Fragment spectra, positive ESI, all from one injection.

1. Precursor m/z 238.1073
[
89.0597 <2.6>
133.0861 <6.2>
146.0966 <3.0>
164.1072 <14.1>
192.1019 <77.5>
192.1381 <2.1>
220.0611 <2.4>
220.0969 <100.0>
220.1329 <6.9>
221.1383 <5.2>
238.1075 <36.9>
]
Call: Ion C12H16NO4+, likely [M+H]+ of C12H15NO4; structure open. It comes off at 498 s.
Peaks: 238.1075 precursor; 220.0969 C12H14NO3+; 192.1019 C11H14NO2+; 164.1072 C10H14NO+; 133.0861 C6H13O3+

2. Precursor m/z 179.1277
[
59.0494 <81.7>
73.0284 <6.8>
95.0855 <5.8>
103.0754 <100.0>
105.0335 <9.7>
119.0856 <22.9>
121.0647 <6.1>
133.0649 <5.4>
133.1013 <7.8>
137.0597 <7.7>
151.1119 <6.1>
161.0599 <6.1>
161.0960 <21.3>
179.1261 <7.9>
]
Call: Ion C8H19O4+, likely [M+H]+ of C8H18O4; structure open. It comes off at 485 s.
Ranked candidates for C8H18O4 [M+H]+: 2-(2-(2-ethoxyethoxy)ethoxy)ethanol, COCCOCCOCCOC 14%; other 86%
Peaks: 179.1261 precursor; 103.0754 C5H11O2+; 95.0855 C7H11+; 73.0284 C3H5O2+; 59.0494 C3H7O+

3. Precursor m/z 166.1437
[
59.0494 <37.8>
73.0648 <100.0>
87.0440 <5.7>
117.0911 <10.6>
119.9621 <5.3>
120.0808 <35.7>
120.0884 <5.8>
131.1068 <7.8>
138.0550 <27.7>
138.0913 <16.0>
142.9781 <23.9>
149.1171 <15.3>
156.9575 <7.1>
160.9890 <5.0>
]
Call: Ion C7H20NO3+, likely [M+NH4]+ of C7H16O3; structure open. Class: Organooxygen compounds. It comes off at 516 s.
Peaks: 149.1171 C7H17O3+; 131.1068 C7H15O2+; 117.0911 C6H13O2+; 87.0440 C4H7O2+; 73.0648 C4H9O+; 59.0494 C3H7O+

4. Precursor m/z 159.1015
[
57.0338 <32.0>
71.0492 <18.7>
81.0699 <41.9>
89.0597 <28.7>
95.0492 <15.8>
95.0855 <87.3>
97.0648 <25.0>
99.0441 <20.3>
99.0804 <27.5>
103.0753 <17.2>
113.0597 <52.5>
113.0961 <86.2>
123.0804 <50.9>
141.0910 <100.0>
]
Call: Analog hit: Allyl hexanoate | C=CCOC(=O)CCCCC | [M+H]+ | delta +1.9793 | +O -CH2. That gives C8H14O3 ([M+H]+). The link is tentative. It comes off at 488 s.
Peaks: 141.0910 C8H13O2+; 123.0804 C8H11O+; 113.0961 C7H13O+; 113.0597 C6H9O2+; 99.0804 C6H11O+; 99.0441 C5H7O2+; 97.0648 C6H9O+; 95.0855 C7H11+; 95.0492 C6H7O+; 81.0699 C6H9+; 71.0492 C4H7O+; 57.0338 C3H5O+

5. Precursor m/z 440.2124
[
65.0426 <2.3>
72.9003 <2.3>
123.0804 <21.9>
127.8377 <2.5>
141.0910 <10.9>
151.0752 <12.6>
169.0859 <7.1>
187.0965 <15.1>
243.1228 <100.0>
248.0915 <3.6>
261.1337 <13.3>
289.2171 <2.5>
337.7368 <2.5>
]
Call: Ion C18H34NO11+, likely [M+NH4]+ of C18H30O11; structure open. It comes off at 539 s.
Peaks: 261.1337 C12H21O6+; 243.1228 C12H19O5+; 187.0965 C9H15O4+; 169.0859 C9H13O3+; 151.0752 C9H11O2+; 141.0910 C8H13O2+; 123.0804 C8H11O+

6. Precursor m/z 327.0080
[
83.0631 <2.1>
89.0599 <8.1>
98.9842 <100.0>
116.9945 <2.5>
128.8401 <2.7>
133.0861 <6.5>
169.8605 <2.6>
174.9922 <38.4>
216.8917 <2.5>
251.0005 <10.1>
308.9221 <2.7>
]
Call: Best ion formula, uncertain: C9H19Cl3O4P+. It comes off at 520 s.
Ranked candidates for C9H18Cl3O4P [M+H]+: Tris(2-chloropropyl) phosphate, CC(Cl)COP(=O)(OCC(C)Cl)OCC(C)Cl 19%; Tris(1-chloro-2-propyl)phosphate, CC(CCl)OP(=O)(OC(C)CCl)OC(C)CCl 17%; bis(1-chloropropan-2-yl) 2-chloropropyl phosphate, CC(Cl)COP(=O)(OC(C)CCl)OC(C)CCl 6%; 1-chloropropan-2-yl bis(2-chloropropyl) phosphate, CC(Cl)COP(=O)(OCC(C)Cl)OC(C)CCl 4%; Tris(3-chloropropyl) phosphate, O=P(OCCCCl)(OCCCCl)OCCCCl 4%; other 50%

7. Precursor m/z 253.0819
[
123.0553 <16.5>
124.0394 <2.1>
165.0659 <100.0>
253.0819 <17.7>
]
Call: Composition C11H13N2O5+; not identified further. It comes off at 509 s.
Peaks: 253.0819 precursor; 165.0659 C8H9N2O2+; 123.0553 C6H7N2O+

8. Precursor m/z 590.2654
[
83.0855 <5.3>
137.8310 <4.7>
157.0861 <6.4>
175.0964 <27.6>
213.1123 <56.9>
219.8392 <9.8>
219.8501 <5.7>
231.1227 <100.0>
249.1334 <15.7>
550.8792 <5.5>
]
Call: Ion C23H44NO16+, likely [M+NH4]+ of C23H40O16; structure open. It comes off at 532 s.
Peaks: 249.1334 C11H21O6+; 231.1227 C11H19O5+; 213.1123 C11H17O4+; 175.0964 C8H15O4+; 157.0861 C8H13O3+; 83.0855 C6H11+

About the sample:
Source given for the study: environmental samples
Run details: method: laboratory 24; material: algae extract; extract: PPL solid-phase extraction
Title: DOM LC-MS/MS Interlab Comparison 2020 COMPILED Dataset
